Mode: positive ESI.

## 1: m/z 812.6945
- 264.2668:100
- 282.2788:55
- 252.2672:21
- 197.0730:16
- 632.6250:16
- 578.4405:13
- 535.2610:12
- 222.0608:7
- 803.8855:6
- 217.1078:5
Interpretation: Lipid: HexCer 18:1;O2/24:0 (C48H93NO8, [M+H]+). Double-bond positions are not determined. RT = 23.4 min.
Peak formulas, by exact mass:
282.2788 C18H36NO+
264.2668 C18H34N+
252.2672 C17H34N+
222.0608 C7H12NO7+
217.1078 C10H17O5+

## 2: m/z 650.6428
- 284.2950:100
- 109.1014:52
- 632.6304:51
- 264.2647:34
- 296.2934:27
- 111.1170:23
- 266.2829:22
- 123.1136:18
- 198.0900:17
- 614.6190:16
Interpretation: C42H84NO3+; most likely C42H83NO3 as [M+H]+. No structure assigned. Class: Sphingolipids. Confidence 0.84. RT = 22.7 min.
Peak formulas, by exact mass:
632.6304 C42H82NO2+ loss of H2O
614.6190 C42H80NO+ loss of 2 H2O
296.2934 C19H38NO+
284.2950 C18H38NO+
266.2829 C18H36N+
111.1170 C8H15+
109.1014 C8H13+

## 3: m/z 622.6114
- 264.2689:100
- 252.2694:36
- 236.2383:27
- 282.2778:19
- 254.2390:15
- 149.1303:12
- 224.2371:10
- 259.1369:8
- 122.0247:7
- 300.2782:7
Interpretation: [M+H]+ of Cer 18:1;O2/22:0, C40H79NO3 (rule-based lipid annotation). Double-bond positions are not determined. RT = 22.5 min.
Peak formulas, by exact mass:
282.2778 C18H36NO+
264.2689 C18H34N+
252.2694 C17H34N+
236.2383 C16H30N+
224.2371 C15H30N+

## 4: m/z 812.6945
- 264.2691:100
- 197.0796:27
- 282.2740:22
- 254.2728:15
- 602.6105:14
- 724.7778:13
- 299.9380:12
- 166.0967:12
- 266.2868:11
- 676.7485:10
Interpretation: Head-group and chain ions give hexosylceramide: HexCer 18:1;O2/24:0, C48H93NO8, [M+H]+. Double-bond positions are not determined. RT = 24.3 min.
Peak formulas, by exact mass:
264.2691 C18H34N+
197.0796 C10H13O4+

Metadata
Study organism: Environmental
Acquired on: Agilent 6545 LC/Q-TOF
Treatment: Rifabutin
Medium: GAM medium
Title: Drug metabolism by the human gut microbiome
